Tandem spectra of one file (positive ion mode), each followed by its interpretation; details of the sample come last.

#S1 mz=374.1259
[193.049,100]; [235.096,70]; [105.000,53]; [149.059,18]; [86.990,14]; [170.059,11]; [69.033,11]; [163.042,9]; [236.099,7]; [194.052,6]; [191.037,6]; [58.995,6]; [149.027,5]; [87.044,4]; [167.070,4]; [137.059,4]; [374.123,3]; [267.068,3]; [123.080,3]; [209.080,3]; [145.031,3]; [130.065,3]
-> Ion C16H24NO7S+, likely [M+NH4]+ of C16H20O7S; structure open. Elutes at 3.9 min.
Fragment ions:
- m/z 374.123 C16H24NO7S+ (precursor)
- m/z 235.096 C13H15O4+
- m/z 193.049 C10H9O4+
- m/z 191.037 C7H11O4S+
- m/z 170.059 C11H8NO+
- m/z 167.070 C9H11O3+
- m/z 163.042 C6H11O3S+
- m/z 149.059 C9H9O2+
- m/z 149.027 C5H9O3S+
- m/z 105.000 C3H5O2S+
- m/z 87.044 C4H7O2+
- m/z 86.990 C3H3OS+
- m/z 69.033 C4H5O+
- m/z 58.995 C2H3S+

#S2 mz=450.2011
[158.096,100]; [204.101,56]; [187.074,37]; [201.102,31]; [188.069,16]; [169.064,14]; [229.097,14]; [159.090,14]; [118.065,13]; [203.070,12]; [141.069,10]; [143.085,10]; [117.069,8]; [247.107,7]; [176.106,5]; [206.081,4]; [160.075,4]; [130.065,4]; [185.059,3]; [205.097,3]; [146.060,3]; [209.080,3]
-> Tentative composition C25H28N3O5+. Elutes at 3.9 min.
Fragment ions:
- m/z 247.107 C13H15N2O3+
- m/z 229.097 C13H13N2O2+
- m/z 206.081 C11H12NO3+
- m/z 204.101 C12H14NO2+
- m/z 203.070 C12H11O3+
- m/z 201.102 C12H13N2O+
- m/z 188.069 C11H10NO2+
- m/z 187.074 C10H9N3O+•
- m/z 176.106 C11H14NO+
- m/z 169.064 C12H9O+
- m/z 160.075 C10H10NO+
- m/z 158.096 C11H12N+
- m/z 143.085 C11H11+
- m/z 141.069 C11H9+
- m/z 118.065 C8H8N+
- m/z 117.069 C9H9+

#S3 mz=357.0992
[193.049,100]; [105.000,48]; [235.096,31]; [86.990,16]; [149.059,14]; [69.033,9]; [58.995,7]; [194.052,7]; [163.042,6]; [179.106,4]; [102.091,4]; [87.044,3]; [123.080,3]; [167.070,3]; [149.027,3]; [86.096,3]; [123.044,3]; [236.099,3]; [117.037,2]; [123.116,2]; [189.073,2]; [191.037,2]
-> Ion C16H21O7S+, likely [M+H]+ of C16H20O7S; structure open. Elutes at 4.0 min.
Fragment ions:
- m/z 235.096 C13H15O4+
- m/z 193.049 C10H9O4+
- m/z 179.106 C11H15O2+
- m/z 163.042 C6H11O3S+
- m/z 149.059 C9H9O2+
- m/z 105.000 C3H5O2S+
- m/z 86.990 C3H3OS+
- m/z 69.033 C4H5O+
- m/z 58.995 C2H3S+
Candidates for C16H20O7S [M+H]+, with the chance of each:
- COc1cc(C(=O)O)cc(C)c1C(=O)CC(C)SCC(O)C(=O)O (in silico): 16%
- COc1cc(O)c(CCSCC(O)C(=O)O)c2c1C(=O)CC(C)O2: 4%
- other: 80%

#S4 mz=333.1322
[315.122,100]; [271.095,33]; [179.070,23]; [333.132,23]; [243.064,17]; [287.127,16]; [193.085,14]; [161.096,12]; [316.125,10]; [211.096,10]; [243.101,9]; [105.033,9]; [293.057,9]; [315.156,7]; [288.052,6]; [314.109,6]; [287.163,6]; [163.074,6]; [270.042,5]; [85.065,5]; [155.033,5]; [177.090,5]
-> Ion C18H21O6+, likely [M+H]+ of C18H20O6; structure open. Elutes at 4.0 min.
Fragment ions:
- m/z 333.132 C18H21O6+ (precursor)
- m/z 315.122 C18H19O5+ (loss of H2O)
- m/z 287.127 C17H19O4+ (loss of CH2O2)
- m/z 271.095 C16H15O4+ (loss of C2H6O2)
- m/z 243.101 C15H15O3+ (loss of C3H6O3)
- m/z 243.064 C14H11O4+ (loss of C4H10O2)
- m/z 211.096 C11H15O4+
- m/z 193.085 C11H13O3+
- m/z 179.070 C10H11O3+
- m/z 177.090 C11H13O2+
- m/z 161.096 C11H13O+
- m/z 155.033 C7H7O4+
- m/z 105.033 C7H5O+
- m/z 85.065 C5H9O+

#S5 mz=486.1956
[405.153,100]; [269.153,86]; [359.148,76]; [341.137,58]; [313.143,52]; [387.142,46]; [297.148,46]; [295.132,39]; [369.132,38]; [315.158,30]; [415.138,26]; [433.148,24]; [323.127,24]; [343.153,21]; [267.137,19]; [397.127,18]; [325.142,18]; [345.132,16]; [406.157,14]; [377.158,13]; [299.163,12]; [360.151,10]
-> Ion C22H32NO11+, likely [M+NH4]+ of C22H28O11; structure open. Elutes at 4.0 min.
Fragment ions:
- m/z 433.148 C22H25O9+ (loss of 2 H2O + NH3)
- m/z 415.138 C22H23O8+ (loss of H9NO3)
- m/z 405.153 C21H25O8+ (loss of CH7NO3)
- m/z 397.127 C22H21O7+ (loss of H11NO4)
- m/z 387.142 C21H23O7+ (loss of CH9NO4)
- m/z 377.158 C20H25O7+
- m/z 369.132 C21H21O6+
- m/z 359.148 C20H23O6+
- m/z 345.132 C19H21O6+
- m/z 343.153 C20H23O5+
- m/z 341.137 C20H21O5+
- m/z 325.142 C20H21O4+
- m/z 323.127 C20H19O4+
- m/z 315.158 C19H23O4+
- m/z 313.143 C19H21O4+
- m/z 299.163 C19H23O3+
- m/z 297.148 C19H21O3+
- m/z 295.132 C19H19O3+
- m/z 269.153 C18H21O2+
- m/z 267.137 C18H19O2+

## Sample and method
Organism: Alternaria
Instrument: Q Exactive
Run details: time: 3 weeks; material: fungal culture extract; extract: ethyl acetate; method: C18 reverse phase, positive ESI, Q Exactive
Project: Chemical and Genetic Fungal Diversity
